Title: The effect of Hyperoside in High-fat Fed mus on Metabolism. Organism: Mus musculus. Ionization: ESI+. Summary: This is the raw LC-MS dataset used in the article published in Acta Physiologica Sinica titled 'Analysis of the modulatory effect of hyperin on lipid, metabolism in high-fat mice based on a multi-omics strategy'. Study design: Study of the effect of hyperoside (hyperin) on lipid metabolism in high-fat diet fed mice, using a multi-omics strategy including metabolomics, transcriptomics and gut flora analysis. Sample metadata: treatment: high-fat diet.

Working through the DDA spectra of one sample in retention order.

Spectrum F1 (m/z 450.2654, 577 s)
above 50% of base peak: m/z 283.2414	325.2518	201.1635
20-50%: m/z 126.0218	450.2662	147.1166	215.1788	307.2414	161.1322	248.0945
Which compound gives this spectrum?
C25H43NO6S, [M+H-2H2O]+, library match (level 2). SMILES CC(CC(=O)NCCS(=O)(=O)O)C1CCC2C3C(O)CC4CC(O)CCC4(C)C3CCC12C Regioisomers cannot be ruled out by MS2.
Fragment ions: m/z 450.2662 precursor; m/z 325.2518 C23H33O+; m/z 307.2414 C23H31+; m/z 283.2414 C21H31+; m/z 248.0945 C10H18NO4S+; m/z 215.1788 C16H23+; m/z 201.1635 C15H21+; m/z 161.1322 C12H17+; m/z 147.1166 C11H15+; m/z 126.0218 C2H8NO3S+

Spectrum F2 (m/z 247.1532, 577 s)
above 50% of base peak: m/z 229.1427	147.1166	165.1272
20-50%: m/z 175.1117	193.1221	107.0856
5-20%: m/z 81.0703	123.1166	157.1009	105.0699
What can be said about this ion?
Ion C12H23O5+, likely [M+H]+ of C12H22O5; structure open.
Chance of each structure for C12H22O5 [M+H]+: 0.30 3-hydroxydodecanedioic acid, O=C(O)CCCCCCCCC(O)CC(=O)O; 0.08 6-hydroxydodecanedioic acid, O=C(O)CCCCCC(O)CCCCC(=O)O; 0.05 5-hydroxydodecanedioic acid, O=C(O)CCCCCCC(O)CCCC(=O)O; 0.57 other
Fragment ions: m/z 229.1427 C12H21O4+ (loss of H2O); m/z 193.1221 C12H17O2+ (loss of 3 H2O); m/z 175.1117 C12H15O+ (loss of H8O4); m/z 165.1272 C11H17O+ (loss of CH6O4); m/z 157.1009 C12H13+ (loss of H10O5); m/z 147.1166 C11H15+; m/z 123.1166 C9H15+; m/z 107.0856 C8H11+; m/z 105.0699 C8H9+; m/z 81.0703 C6H9+

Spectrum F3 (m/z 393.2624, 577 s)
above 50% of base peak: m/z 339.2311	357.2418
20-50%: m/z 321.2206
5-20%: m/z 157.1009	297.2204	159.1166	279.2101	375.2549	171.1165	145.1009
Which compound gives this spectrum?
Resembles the [M+H]+ spectrum of a known compound (CC(CCC(=O)O)C1CCC2C3C(=O)C(O)C4CC(O)CCC4(C)C3CCC12C, m/z 407.2792); the precursor differs by -CH2. (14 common, 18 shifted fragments) That gives C23H36O5 ([M+H]+). Reads as one CH2 fewer (demethylated form or lower homolog). The formula is firmer than the structure.
Fragment ions: m/z 357.2418 C23H33O3+ (loss of 2 H2O); m/z 339.2311 C23H31O2+ (loss of 3 H2O); m/z 321.2206 C23H29O+ (loss of H8O4); m/z 279.2101 C21H27+; m/z 171.1165 C13H15+; m/z 159.1166 C12H15+; m/z 157.1009 C12H13+; m/z 145.1009 C11H13+

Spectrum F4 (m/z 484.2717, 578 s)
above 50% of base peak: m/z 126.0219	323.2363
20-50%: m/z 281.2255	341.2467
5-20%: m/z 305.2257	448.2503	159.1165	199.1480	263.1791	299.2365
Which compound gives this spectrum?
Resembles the [M+H-H2O]+ spectrum of taurohyocholic acid (CC(CCC(=O)NCCS(=O)(=O)O)C1CCC2C3C(O)C(O)C4CC(O)CCC4(C)C3CCC12C, m/z 498.2884); the precursor differs by -CH2. (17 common, 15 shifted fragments) That gives C25H42NO6S+. Treat the relationship as a lead only.
Fragment ions: m/z 448.2503 C25H38NO4S+ (loss of 2 H2O); m/z 341.2467 C23H33O2+; m/z 323.2363 C23H31O+; m/z 305.2257 C23H29+; m/z 281.2255 C21H29+; m/z 199.1480 C15H19+; m/z 159.1165 C12H15+; m/z 126.0219 C2H8NO3S+

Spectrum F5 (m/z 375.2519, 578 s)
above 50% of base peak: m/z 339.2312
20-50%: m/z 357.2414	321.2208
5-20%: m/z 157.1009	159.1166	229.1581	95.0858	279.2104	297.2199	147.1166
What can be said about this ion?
Ion formula C23H35O4+; adduct and structure open. Class: Steroids and steroid derivatives.
Chance of each structure: 0.07 CC(CC(=O)O)C1CCC2C3C(=O)CC4CC(=O)CCC4(C)C3CCC12C as [M+H]+; 0.04 Calcitroate, C=C1C(=CC=C2CCCC3(C)C2CCC3C(C)CC(=O)O)CC(O)CC1O as [M+H]+; 0.04 CC(CC(=O)O)C1CCC2C3C(O)CC4CC(=O)CCC4(C)C3CC(O)C12C as [M+H-H2O]+; 0.85 other
Fragment ions: m/z 357.2414 C23H33O3+ (loss of H2O); m/z 339.2312 C23H31O2+ (loss of 2 H2O); m/z 321.2208 C23H29O+ (loss of 3 H2O); m/z 279.2104 C21H27+ (loss of C2H8O4); m/z 229.1581 C16H21O+; m/z 159.1166 C12H15+; m/z 157.1009 C12H13+; m/z 147.1166 C11H15+; m/z 95.0858 C7H11+

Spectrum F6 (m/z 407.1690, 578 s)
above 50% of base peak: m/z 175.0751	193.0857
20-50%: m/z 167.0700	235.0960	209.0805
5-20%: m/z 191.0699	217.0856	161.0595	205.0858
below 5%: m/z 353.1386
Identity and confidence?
Ion C21H27O8+, likely [M+H]+ of C21H26O8; structure open.
Fragment ions: m/z 353.1386 C21H21O5+ (loss of 3 H2O); m/z 235.0960 C13H15O4+; m/z 217.0856 C13H13O3+; m/z 209.0805 C11H13O4+; m/z 205.0858 C12H13O3+; m/z 193.0857 C11H13O3+; m/z 191.0699 C11H11O3+; m/z 175.0751 C11H11O2+; m/z 167.0700 C9H11O3+; m/z 161.0595 C10H9O2+

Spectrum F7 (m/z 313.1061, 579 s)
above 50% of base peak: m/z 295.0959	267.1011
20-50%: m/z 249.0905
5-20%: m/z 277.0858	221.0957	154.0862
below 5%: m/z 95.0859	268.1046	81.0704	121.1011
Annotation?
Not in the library, but it fragments like Phenylacetic acid (O=C(O)Cc1ccccc1) offset by +176.0473 = +C10H8O3. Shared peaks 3, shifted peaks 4. Likely C18H16O5, observed as [M+H]+. Treat the relationship as a lead only.
Fragment ions: m/z 295.0959 C18H15O4+ (loss of H2O); m/z 267.1011 C17H15O3+ (loss of CH2O2); m/z 95.0859 C7H11+; m/z 81.0704 C6H9+

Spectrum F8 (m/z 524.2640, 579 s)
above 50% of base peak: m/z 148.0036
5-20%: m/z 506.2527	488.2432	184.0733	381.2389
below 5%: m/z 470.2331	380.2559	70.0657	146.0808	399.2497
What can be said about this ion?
Ion C25H43NNaO7S+, likely [M+Na]+ of C25H43NO7S; structure open.
Chance of each structure for C25H43NO7S [M+Na]+: 0.10 CC(CC(=O)NCCS(=O)(=O)O)C1CCC2C3C(O)C(O)C4CC(O)CCC4(C)C3CCC12C (in silico); 0.03 CC12CCC(O)CC1CC(O)C1C2CC(O)C2(C)C(CCCC(=O)NCCS(=O)(=O)O)CCC12; 0.87 other
Fragment ions: m/z 184.0733 C10H11NNaO+

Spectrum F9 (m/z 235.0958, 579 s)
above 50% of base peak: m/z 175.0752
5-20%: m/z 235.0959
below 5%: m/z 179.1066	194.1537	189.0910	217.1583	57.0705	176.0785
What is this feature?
Ion formula C13H15O4+; adduct and structure open. May be an in-source fragment of F6.
Fragment ions: m/z 235.0959 precursor; m/z 175.0752 C11H11O2+ (loss of C2H4O2)

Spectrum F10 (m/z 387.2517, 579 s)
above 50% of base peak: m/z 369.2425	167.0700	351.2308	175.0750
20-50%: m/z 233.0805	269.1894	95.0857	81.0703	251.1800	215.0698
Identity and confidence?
Not annotated.

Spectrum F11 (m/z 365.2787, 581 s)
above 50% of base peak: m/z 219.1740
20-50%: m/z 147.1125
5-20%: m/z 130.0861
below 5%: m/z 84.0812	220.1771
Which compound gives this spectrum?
Ion C21H37N2O3+, likely [M+H]+ of C21H36N2O3; structure open. Class: Carboxylic acids and derivatives.
Chance of each structure for C21H36N2O3 [M+H]+: 0.20 CC(C)(C)c1cc(CNCCCCC(N)C(=O)O)cc(C(C)(C)C)c1O (in silico); 0.80 other
Fragment ions: m/z 219.1740 C15H23O+; m/z 147.1125 C6H15N2O2+; m/z 130.0861 C6H12NO2+

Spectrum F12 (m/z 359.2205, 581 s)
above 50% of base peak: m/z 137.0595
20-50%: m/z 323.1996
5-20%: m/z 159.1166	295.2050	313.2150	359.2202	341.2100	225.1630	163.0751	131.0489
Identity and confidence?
Ion formula C22H31O4+; adduct and structure open.
Fragment ions: m/z 359.2202 precursor; m/z 341.2100 C22H29O3+ (loss of H2O); m/z 323.1996 C22H27O2+ (loss of 2 H2O); m/z 313.2150 C21H29O2+ (loss of CH2O2); m/z 295.2050 C21H27O+ (loss of CH2O2 + H2O); m/z 225.1630 C17H21+; m/z 163.0751 C10H11O2+; m/z 159.1166 C12H15+; m/z 137.0595 C8H9O2+; m/z 131.0489 C9H7O+

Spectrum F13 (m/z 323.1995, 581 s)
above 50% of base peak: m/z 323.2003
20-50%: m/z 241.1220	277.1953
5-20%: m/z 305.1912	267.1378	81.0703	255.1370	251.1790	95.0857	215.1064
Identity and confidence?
Ion formula C22H27O2+; adduct and structure open. Possibly an in-source product of F12.
Fragment ions: m/z 323.2003 precursor; m/z 277.1953 C21H25+ (loss of CH2O2); m/z 267.1378 C18H19O2+ (loss of C4H8); m/z 255.1370 C17H19O2+ (loss of C5H8); m/z 251.1790 C19H23+ (loss of C3H4O2); m/z 241.1220 C16H17O2+ (loss of C6H10); m/z 215.1064 C14H15O2+; m/z 95.0857 C7H11+; m/z 81.0703 C6H9+

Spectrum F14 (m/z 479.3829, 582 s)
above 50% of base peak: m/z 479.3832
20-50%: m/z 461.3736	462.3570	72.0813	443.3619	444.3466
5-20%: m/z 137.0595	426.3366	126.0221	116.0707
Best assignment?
Ion C28H51N2O4+, likely [M+H]+ of C28H50N2O4; structure open. Class: Steroids and steroid derivatives.
Chance of each structure for C28H50N2O4 [M+H]+: 0.17 CC(CCC(=O)NCCCCN)C1CCC2C3C(O)C(O)C4CC(O)CCC4(C)C3CCC12C (in silico); 0.04 Putrescine-CA, CC(CCC(=O)NCCCCN)C1CCC2C3C(O)CC4CC(O)CCC4(C)C3CC(O)C12C; 0.79 other
Fragment ions: m/z 479.3832 precursor; m/z 462.3570 C28H48NO4+ (loss of NH3); m/z 461.3736 C28H49N2O3+ (loss of H2O); m/z 444.3466 C28H46NO3+ (loss of H2O + NH3); m/z 443.3619 C28H47N2O2+ (loss of 2 H2O); m/z 426.3366 C28H44NO2+ (loss of 2 H2O + NH3); m/z 137.0595 C8H9O2+; m/z 116.0707 C5H10NO2+; m/z 72.0813 C4H10N+

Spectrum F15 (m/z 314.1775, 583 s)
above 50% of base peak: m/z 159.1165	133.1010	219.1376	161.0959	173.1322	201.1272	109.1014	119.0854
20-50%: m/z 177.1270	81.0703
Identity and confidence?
Ion formula C16H28NO3S+; adduct and structure open.
Fragment ions: m/z 219.1376 C14H19O2+ (loss of C2H9NOS); m/z 201.1272 C14H17O+; m/z 177.1270 C12H17O+; m/z 173.1322 C13H17+; m/z 161.0959 C11H13O+; m/z 159.1165 C12H15+; m/z 133.1010 C10H13+; m/z 119.0854 C9H11+; m/z 109.1014 C8H13+; m/z 81.0703 C6H9+

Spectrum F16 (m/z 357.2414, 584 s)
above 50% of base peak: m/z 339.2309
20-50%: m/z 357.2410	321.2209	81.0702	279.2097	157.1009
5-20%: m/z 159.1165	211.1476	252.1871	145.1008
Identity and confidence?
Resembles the [M+H]+ spectrum of 9-acetyl-17-hydroxy-10,14-dimethyl-20-oxahexacyclo[11.9.0.0<2,10>.0<4,9>.0<14, 19>.0<19,21>]docosane (CC(=O)C12CCCCC1CC1C3CC4OC45CC(O)CCC5(C)C3CCC12C, m/z 387.2894); the precursor differs by -C2H6. 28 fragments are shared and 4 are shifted. Formula C23H32O3, [M+H]+. The formula is firmer than the structure.
Fragment ions: m/z 357.2410 precursor; m/z 339.2309 C23H31O2+ (loss of H2O); m/z 321.2209 C23H29O+ (loss of 2 H2O); m/z 279.2097 C21H27+ (loss of C2H6O3); m/z 211.1476 C16H19+; m/z 159.1165 C12H15+; m/z 157.1009 C12H13+; m/z 145.1008 C11H13+; m/z 81.0702 C6H9+

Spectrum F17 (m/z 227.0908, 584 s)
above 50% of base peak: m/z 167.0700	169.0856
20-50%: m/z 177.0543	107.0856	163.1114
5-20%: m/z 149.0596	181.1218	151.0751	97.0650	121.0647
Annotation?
Ion C11H15O5+, likely [M+H]+ of C11H14O5; structure open.
Fragment ions: m/z 177.0543 C10H9O3+ (loss of CH6O2); m/z 169.0856 C9H13O3+ (loss of C2H2O2); m/z 167.0700 C9H11O3+ (loss of C2H4O2); m/z 151.0751 C9H11O2+ (loss of C2H4O3); m/z 149.0596 C9H9O2+ (loss of C2H6O3); m/z 121.0647 C8H9O+; m/z 107.0856 C8H11+; m/z 97.0650 C6H9O+

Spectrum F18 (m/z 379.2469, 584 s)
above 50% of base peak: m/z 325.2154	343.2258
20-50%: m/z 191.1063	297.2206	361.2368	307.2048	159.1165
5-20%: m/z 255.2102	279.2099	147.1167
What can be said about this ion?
Ion C22H35O5+, likely [M+H]+ of C22H34O5; structure open.
Chance of each structure for C22H34O5 [M+H]+: 0.04 CC(C(=O)O)C1CCC2C3C(O)CC4CC(O)CCC4(C)C3CC(=O)C12C; 0.04 CC(C(=O)O)C1CCC2C3C(=O)CC4CC(O)CCC4(C)C3C(O)CC12C; 0.03 CC(O)C1CCC2C3=C(C(O)CC21C)C1(C)CCC(O)C(C(=O)O)C1CC3; 0.89 other
Fragment ions: m/z 361.2368 C22H33O4+ (loss of H2O); m/z 343.2258 C22H31O3+ (loss of 2 H2O); m/z 325.2154 C22H29O2+ (loss of 3 H2O); m/z 307.2048 C22H27O+ (loss of H8O4); m/z 297.2206 C21H29O+ (loss of CH6O4); m/z 279.2099 C21H27+; m/z 255.2102 C19H27+; m/z 191.1063 C12H15O2+; m/z 159.1165 C12H15+; m/z 147.1167 C11H15+

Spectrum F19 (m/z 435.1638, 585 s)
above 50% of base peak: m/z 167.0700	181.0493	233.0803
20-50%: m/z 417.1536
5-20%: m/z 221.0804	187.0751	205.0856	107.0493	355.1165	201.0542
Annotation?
Ion C22H27O9+, likely [M+H]+ of C22H26O9; structure open. Class: Furanoid lignans.
Chance of each structure for C22H26O9 [M+H]+: 0.45 Ciwujiatone, COc1cc(C(=O)C2COC(c3cc(OC)c(O)c(OC)c3)C2CO)cc(OC)c1O; 0.03 COc1cc(C2OCC3C2COC3(O)c2cc(OC)c(O)c(OC)c2)cc(OC)c1O (in silico); 0.52 other
Fragment ions: m/z 417.1536 C22H25O8+ (loss of H2O); m/z 355.1165 C20H19O6+ (loss of C2H8O3); m/z 233.0803 C13H13O4+; m/z 221.0804 C12H13O4+; m/z 205.0856 C12H13O3+; m/z 201.0542 C12H9O3+; m/z 187.0751 C12H11O2+; m/z 181.0493 C9H9O4+; m/z 167.0700 C9H11O3+; m/z 107.0493 C7H7O+

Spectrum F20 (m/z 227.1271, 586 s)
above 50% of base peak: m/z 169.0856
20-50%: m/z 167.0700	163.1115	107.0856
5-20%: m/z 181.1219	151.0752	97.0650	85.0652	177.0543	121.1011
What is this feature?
Ion formula C12H19O4+; adduct and structure open.
Fragment ions: m/z 181.1219 C11H17O2+ (loss of CH2O2); m/z 169.0856 C9H13O3+ (loss of C3H6O); m/z 167.0700 C9H11O3+ (loss of C3H8O); m/z 163.1115 C11H15O+ (loss of CH2O2 + H2O); m/z 151.0752 C9H11O2+ (loss of C3H8O2); m/z 121.1011 C9H13+; m/z 107.0856 C8H11+; m/z 97.0650 C6H9O+; m/z 85.0652 C5H9O+

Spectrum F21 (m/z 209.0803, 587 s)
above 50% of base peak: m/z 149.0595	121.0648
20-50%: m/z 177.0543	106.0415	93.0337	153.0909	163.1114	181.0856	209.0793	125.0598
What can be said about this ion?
Ion formula C11H13O4+; adduct and structure open.
Fragment ions: m/z 209.0793 precursor; m/z 181.0856 C10H13O3+ (loss of CO); m/z 177.0543 C10H9O3+ (loss of CH4O); m/z 153.0909 C9H13O2+ (loss of C2O2); m/z 149.0595 C9H9O2+ (loss of C2H4O2); m/z 125.0598 C7H9O2+ (loss of C4H4O2); m/z 121.0648 C8H9O+ (loss of C3H4O3); m/z 106.0415 C7H6O+•; m/z 93.0337 C6H5O+

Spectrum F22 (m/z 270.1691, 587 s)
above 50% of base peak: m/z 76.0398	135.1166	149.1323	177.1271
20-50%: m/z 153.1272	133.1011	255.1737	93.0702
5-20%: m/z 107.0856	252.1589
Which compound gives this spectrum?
Ion formula C14H24NO4+; adduct and structure open. Class: Carboxylic acids and derivatives.
Chance of each structure for C14H23NO4 [M+H]+: 0.12 CCCCCC1C(=O)CCC1CC(=O)NCC(=O)O (in silico); 0.88 other
Fragment ions: m/z 252.1589 C14H22NO3+ (loss of H2O); m/z 177.1271 C12H17O+ (loss of C2H7NO3); m/z 153.1272 C10H17O+; m/z 149.1323 C11H17+; m/z 135.1166 C10H15+; m/z 133.1011 C10H13+; m/z 107.0856 C8H11+; m/z 93.0702 C7H9+; m/z 76.0398 C2H6NO2+

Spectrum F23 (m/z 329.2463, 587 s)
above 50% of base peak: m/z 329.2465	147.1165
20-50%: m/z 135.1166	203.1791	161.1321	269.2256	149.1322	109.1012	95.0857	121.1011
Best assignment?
Ion formula C22H33O2+; adduct and structure open.
Fragment ions: m/z 329.2465 precursor; m/z 269.2256 C20H29+ (loss of C2H4O2); m/z 203.1791 C15H23+; m/z 161.1321 C12H17+; m/z 149.1322 C11H17+; m/z 147.1165 C11H15+; m/z 135.1166 C10H15+; m/z 121.1011 C9H13+; m/z 109.1012 C8H13+; m/z 95.0857 C7H11+

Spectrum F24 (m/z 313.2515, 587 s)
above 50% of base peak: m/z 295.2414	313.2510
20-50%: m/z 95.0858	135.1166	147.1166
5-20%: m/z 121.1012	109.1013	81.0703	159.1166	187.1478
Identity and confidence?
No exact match. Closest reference: Lithocholic acid, CC(CCC(=O)O)C1CCC2C3CCC4CC(O)CCC4(C)C3CCC12C ([M+H-2H2O]+ 341.2839), shifted by -28.0313 (-C2H4). 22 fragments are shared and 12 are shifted. Ion formula C22H33O+. The formula is firmer than the structure.
Fragment ions: m/z 313.2510 precursor; m/z 295.2414 C22H31+ (loss of H2O); m/z 187.1478 C14H19+; m/z 159.1166 C12H15+; m/z 147.1166 C11H15+; m/z 135.1166 C10H15+; m/z 121.1012 C9H13+; m/z 109.1013 C8H13+; m/z 95.0858 C7H11+; m/z 81.0703 C6H9+

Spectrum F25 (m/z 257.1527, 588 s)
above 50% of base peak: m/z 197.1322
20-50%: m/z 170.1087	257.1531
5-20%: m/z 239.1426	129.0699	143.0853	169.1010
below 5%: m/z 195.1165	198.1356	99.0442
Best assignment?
Ion formula C17H21O2+; adduct and structure open.
Fragment ions: m/z 257.1531 precursor; m/z 239.1426 C17H19O+ (loss of H2O); m/z 197.1322 C15H17+ (loss of C2H4O2); m/z 195.1165 C15H15+ (loss of C2H6O2); m/z 170.1087 C13H14+•; m/z 169.1010 C13H13+ (loss of C4H8O2); m/z 143.0853 C11H11+; m/z 129.0699 C10H9+

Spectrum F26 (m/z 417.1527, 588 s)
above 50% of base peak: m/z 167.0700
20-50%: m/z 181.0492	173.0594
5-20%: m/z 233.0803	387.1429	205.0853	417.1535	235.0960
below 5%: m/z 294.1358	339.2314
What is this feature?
Ion formula C22H25O8+; adduct and structure open. Class: Furanoid lignans.
Chance of each structure for C22H26O9 [M+H-H2O]+: 0.34 Ciwujiatone, COc1cc(C(=O)C2COC(c3cc(OC)c(O)c(OC)c3)C2CO)cc(OC)c1O; 0.66 other
Fragment ions: m/z 417.1535 precursor; m/z 387.1429 C21H23O7+ (loss of CH2O); m/z 235.0960 C13H15O4+; m/z 233.0803 C13H13O4+; m/z 205.0853 C12H13O3+; m/z 181.0492 C9H9O4+; m/z 173.0594 C11H9O2+; m/z 167.0700 C9H11O3+

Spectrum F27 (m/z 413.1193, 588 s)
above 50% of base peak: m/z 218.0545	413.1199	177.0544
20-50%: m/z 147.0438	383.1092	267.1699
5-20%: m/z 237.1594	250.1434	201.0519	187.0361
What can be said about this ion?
Ion formula C20H22NaO8+; adduct and structure open.
Fragment ions: m/z 413.1199 precursor; m/z 383.1092 C19H20NaO7+ (loss of CH2O); m/z 218.0545 C10H11NaO4+•; m/z 201.0519 C10H10NaO3+; m/z 187.0361 C9H8NaO3+; m/z 177.0544 C10H9O3+; m/z 147.0438 C9H7O2+

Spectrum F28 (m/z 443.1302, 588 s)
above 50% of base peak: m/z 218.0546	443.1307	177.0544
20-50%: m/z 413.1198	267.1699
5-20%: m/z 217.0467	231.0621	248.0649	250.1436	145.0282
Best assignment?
Ion C21H24NaO9+, likely [M+Na]+ of C21H24O9; structure open.
Fragment ions: m/z 443.1307 precursor; m/z 413.1198 C20H22NaO8+ (loss of CH2O); m/z 231.0621 C11H12NaO4+; m/z 218.0546 C10H11NaO4+•; m/z 217.0467 C10H10NaO4+; m/z 177.0544 C10H9O3+; m/z 145.0282 C9H5O2+

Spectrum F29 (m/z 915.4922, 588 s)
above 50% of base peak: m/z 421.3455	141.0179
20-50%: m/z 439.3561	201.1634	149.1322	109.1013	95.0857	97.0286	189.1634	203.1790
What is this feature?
Ion formula C46H75O18+; adduct and structure open.
Fragment ions: m/z 439.3561 C30H47O2+; m/z 421.3455 C30H45O+; m/z 203.1790 C15H23+; m/z 201.1634 C15H21+; m/z 189.1634 C14H21+; m/z 149.1322 C11H17+; m/z 141.0179 C6H5O4+; m/z 109.1013 C8H13+; m/z 97.0286 C5H5O2+; m/z 95.0857 C7H11+

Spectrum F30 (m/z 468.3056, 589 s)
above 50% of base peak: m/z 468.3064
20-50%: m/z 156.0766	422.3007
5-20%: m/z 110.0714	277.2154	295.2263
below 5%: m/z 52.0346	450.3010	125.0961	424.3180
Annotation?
Ion C24H42N3O6+, likely [M+H]+ of C24H41N3O6; structure open.
Fragment ions: m/z 468.3064 precursor; m/z 424.3180 C23H42N3O4+ (loss of CO2); m/z 422.3007 C23H40N3O4+ (loss of CH2O2); m/z 295.2263 C18H31O3+; m/z 277.2154 C18H29O2+; m/z 156.0766 C6H10N3O2+; m/z 125.0961 C8H13O+; m/z 110.0714 C5H8N3+

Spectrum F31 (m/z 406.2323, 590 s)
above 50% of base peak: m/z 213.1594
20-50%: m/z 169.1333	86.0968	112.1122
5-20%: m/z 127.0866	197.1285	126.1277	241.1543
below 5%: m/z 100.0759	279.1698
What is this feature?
Ion C21H32N3O5+, likely [M+H]+ of C21H31N3O5; structure open.
Fragment ions: m/z 279.1698 C15H23N2O3+; m/z 241.1543 C12H21N2O3+; m/z 213.1594 C11H21N2O2+; m/z 197.1285 C10H17N2O2+; m/z 169.1333 C9H17N2O+; m/z 127.0866 C6H11N2O+; m/z 126.1277 C8H16N+; m/z 112.1122 C7H14N+; m/z 100.0759 C5H10NO+; m/z 86.0968 C5H12N+

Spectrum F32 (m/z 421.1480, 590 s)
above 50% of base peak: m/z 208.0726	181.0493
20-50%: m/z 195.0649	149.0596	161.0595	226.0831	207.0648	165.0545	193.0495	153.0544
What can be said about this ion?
Ion C21H25O9+, likely [M+H]+ of C21H24O9; structure open.
Fragment ions: m/z 226.0831 C11H14O5+•; m/z 208.0726 C11H12O4+•; m/z 207.0648 C11H11O4+; m/z 195.0649 C10H11O4+; m/z 193.0495 C10H9O4+; m/z 181.0493 C9H9O4+; m/z 165.0545 C9H9O3+; m/z 161.0595 C10H9O2+; m/z 153.0544 C8H9O3+; m/z 149.0596 C9H9O2+

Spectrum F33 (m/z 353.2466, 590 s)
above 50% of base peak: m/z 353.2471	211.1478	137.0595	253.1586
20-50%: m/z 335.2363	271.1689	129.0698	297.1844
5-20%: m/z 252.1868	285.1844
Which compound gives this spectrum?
Ion formula C24H33O2+; adduct and structure open. Class: Steroids and steroid derivatives.
Fragment ions: m/z 353.2471 precursor; m/z 335.2363 C24H31O+ (loss of H2O); m/z 297.1844 C20H25O2+ (loss of C4H8); m/z 285.1844 C19H25O2+ (loss of C5H8); m/z 271.1689 C18H23O2+ (loss of C6H10); m/z 253.1586 C18H21O+; m/z 252.1868 C19H24+•; m/z 211.1478 C16H19+; m/z 137.0595 C8H9O2+; m/z 129.0698 C10H9+

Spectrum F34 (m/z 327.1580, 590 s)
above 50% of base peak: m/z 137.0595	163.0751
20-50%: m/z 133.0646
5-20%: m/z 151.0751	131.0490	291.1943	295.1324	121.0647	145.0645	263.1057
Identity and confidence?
Ion formula C20H23O4+; adduct and structure open.
Chance of each structure: 0.30 Secoisolariciresinol, COc1cc(CC(CO)C(CO)Cc2ccc(O)c(OC)c2)ccc1O as [M+H-2H2O]+; 0.03 COc1ccc2c(c1)CC(C1COc3ccc(OC)cc3C1)CO2 as [M+H]+; 0.67 other
Fragment ions: m/z 295.1324 C19H19O3+ (loss of CH4O); m/z 263.1057 C18H15O2+ (loss of C2H8O2); m/z 163.0751 C10H11O2+; m/z 151.0751 C9H11O2+; m/z 145.0645 C10H9O+; m/z 137.0595 C8H9O2+; m/z 133.0646 C9H9O+; m/z 131.0490 C9H7O+; m/z 121.0647 C8H9O+

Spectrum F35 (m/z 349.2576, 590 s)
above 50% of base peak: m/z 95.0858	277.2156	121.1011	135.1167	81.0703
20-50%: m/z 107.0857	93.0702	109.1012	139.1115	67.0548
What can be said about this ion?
Ion C18H37O6+, likely [M+H]+ of C18H36O6; structure open. Class: Fatty Acyls.
Chance of each structure for C18H36O6 [M+H]+: 0.19 9,10,12,13-Tetrahydroxyoctadecanoic acid, CCCCCC(O)C(O)CC(O)C(O)CCCCCCCC(=O)O; 0.05 O=C(O)CCCCCCCC(O)CCC(O)C(O)CCCCCO (in silico); 0.76 other
Fragment ions: m/z 277.2156 C18H29O2+ (loss of H8O4); m/z 139.1115 C9H15O+; m/z 135.1167 C10H15+; m/z 121.1011 C9H13+; m/z 109.1012 C8H13+; m/z 107.0857 C8H11+; m/z 95.0858 C7H11+; m/z 93.0702 C7H9+; m/z 81.0703 C6H9+; m/z 67.0548 C5H7+

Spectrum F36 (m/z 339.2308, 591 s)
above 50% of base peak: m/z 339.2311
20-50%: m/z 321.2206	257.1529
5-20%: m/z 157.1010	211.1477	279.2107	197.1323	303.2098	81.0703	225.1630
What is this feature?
Ion formula C23H31O2+; adduct and structure open. Class: Steroids and steroid derivatives.
Fragment ions: m/z 339.2311 precursor; m/z 321.2206 C23H29O+ (loss of H2O); m/z 303.2098 C23H27+ (loss of 2 H2O); m/z 279.2107 C21H27+ (loss of C2H4O2); m/z 257.1529 C17H21O2+ (loss of C6H10); m/z 225.1630 C17H21+; m/z 211.1477 C16H19+; m/z 197.1323 C15H17+; m/z 157.1010 C12H13+; m/z 81.0703 C6H9+

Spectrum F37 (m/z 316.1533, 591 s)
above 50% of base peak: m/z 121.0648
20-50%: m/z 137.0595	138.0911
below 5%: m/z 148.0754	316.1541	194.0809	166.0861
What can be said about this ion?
Ion C18H22NO4+, likely [M+H]+ of C18H21NO4; structure open. Class: Phenols.
Chance of each structure for C18H21NO4 [M+H]+: 0.46 n-dihydroferuloyltyramine, COc1cc(CCC(=O)NCCc2ccc(O)cc2)ccc1O; 0.54 other
Fragment ions: m/z 316.1541 precursor; m/z 138.0911 C8H12NO+; m/z 137.0595 C8H9O2+; m/z 121.0648 C8H9O+

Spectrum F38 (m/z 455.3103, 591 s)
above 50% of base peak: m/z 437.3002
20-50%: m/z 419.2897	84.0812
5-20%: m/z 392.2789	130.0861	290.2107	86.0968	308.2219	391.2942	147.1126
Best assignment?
Ion formula C24H43N2O6+; adduct and structure open.
Fragment ions: m/z 437.3002 C24H41N2O5+ (loss of H2O); m/z 419.2897 C24H39N2O4+ (loss of 2 H2O); m/z 392.2789 C23H38NO4+ (loss of CH5NO2); m/z 391.2942 C23H39N2O3+ (loss of CH2O2 + H2O); m/z 308.2219 C18H30NO3+; m/z 290.2107 C18H28NO2+; m/z 147.1126 C6H15N2O2+; m/z 130.0861 C6H12NO2+; m/z 86.0968 C5H12N+; m/z 84.0812 C5H10N+
